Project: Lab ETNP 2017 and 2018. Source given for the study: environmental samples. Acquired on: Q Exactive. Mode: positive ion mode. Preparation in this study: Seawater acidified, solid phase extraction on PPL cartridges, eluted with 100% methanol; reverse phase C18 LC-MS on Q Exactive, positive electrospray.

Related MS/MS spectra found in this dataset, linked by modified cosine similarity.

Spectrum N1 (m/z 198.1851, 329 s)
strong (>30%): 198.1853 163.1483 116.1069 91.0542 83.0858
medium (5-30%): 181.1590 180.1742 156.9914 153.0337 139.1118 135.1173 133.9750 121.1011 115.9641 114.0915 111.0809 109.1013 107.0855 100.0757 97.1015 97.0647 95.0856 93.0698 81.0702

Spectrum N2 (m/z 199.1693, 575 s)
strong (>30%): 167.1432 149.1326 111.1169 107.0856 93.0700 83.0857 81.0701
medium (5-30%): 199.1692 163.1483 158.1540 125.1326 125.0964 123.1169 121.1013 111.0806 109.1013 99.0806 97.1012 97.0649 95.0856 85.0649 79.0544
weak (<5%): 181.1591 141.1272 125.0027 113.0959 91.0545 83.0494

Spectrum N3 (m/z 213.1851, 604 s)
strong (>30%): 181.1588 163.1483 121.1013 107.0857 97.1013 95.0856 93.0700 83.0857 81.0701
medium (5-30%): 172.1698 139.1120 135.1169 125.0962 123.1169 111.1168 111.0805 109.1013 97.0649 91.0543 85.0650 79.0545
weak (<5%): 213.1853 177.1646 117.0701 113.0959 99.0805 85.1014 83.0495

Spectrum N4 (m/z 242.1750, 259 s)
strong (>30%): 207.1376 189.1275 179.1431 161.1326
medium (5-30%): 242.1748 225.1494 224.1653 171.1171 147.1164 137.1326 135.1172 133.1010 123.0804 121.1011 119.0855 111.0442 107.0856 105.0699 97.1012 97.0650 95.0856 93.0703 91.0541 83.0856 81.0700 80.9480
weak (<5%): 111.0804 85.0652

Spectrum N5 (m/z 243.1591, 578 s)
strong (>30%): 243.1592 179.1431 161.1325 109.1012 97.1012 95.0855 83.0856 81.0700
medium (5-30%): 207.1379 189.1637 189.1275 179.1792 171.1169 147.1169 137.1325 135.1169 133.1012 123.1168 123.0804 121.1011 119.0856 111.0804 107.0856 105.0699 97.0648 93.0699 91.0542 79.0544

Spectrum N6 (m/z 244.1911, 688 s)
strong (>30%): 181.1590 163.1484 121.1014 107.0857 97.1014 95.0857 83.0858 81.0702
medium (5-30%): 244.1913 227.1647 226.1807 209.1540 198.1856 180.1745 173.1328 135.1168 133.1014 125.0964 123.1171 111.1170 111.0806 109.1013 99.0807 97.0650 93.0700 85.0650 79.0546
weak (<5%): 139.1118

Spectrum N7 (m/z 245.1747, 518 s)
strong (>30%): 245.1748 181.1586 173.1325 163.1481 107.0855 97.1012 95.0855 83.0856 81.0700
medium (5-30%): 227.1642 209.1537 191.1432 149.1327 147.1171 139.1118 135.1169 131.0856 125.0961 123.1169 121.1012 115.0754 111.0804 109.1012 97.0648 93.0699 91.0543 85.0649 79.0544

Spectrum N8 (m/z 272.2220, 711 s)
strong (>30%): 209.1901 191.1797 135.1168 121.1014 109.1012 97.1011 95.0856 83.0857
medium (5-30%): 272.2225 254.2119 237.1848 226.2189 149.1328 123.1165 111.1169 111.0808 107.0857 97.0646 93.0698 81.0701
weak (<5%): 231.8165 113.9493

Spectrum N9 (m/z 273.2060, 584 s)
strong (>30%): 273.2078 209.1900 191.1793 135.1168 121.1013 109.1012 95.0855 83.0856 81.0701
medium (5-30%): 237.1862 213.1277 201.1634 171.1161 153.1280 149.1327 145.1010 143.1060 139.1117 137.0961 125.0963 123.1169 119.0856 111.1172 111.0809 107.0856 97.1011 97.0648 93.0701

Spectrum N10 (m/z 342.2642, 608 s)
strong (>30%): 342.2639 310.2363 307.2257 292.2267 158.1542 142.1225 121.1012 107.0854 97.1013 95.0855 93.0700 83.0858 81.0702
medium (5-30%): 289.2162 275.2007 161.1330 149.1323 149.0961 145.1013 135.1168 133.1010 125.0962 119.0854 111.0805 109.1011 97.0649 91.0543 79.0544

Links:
N7 = N6 +O -HN (0.9836)
N7 = N3 +O2 (31.9897)
N7 = N5 +H2 (2.0156)
N9 = N7 +C2H4 (28.0313)
N8 = N6 +C2H4 (28.0310)
N6 = N4 +H2 (2.0161)
N6 = N1 +CH2O2 (46.0060)
N3 = N2 +CH2 (14.0158)
N10 = N3 +C6H11NO2 (129.0792)

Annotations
N7: C13H24O4, [M+H]+: Brassylic acid or an isomer (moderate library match). O=C(O)CCCCCCCCCCCC(=O)O Chain, branch and double-bond positions are not determined.
N6: Ion formula C13H26NO3+; adduct and structure open. (p = 1.00)
N3: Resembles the [M+H-H2O]+ spectrum of 3-hydroxylauric acid (CCCCCCCCCC(O)CC(=O)O, m/z 199.1693); the precursor differs by +CH2. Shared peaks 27, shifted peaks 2. Ion formula C13H25O2+. Suggests one more CH2 (methylated form or homolog).
N5: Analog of Dodecanedioic acid (O=C(O)CCCCCCCCCCC(=O)O); mass difference +12.0000, +C. (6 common, 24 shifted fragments) Formula C13H22O4, [M+H]+. The scaffold is a hypothesis.
N9: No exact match. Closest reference: FA 14:1 methyl ester ([M+H]+ 241.2162), shifted by +31.9898 (+O2). (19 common, 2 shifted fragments) Likely C15H28O4, observed as [M+H]+. The link is tentative.
N8: Ion formula C15H30NO3+; adduct and structure open. (p = 1.00)
N4: Ion formula C13H24NO3+; adduct and structure open. (p = 0.99)
N1: Ion formula C12H24NO+; adduct and structure open. (p = 1.00)
N2: C12H23O2+; most likely C12H22O2 as [M+H]+. No structure assigned.
N10: Ion formula C19H36NO4+; adduct and structure open. (p = 0.99)
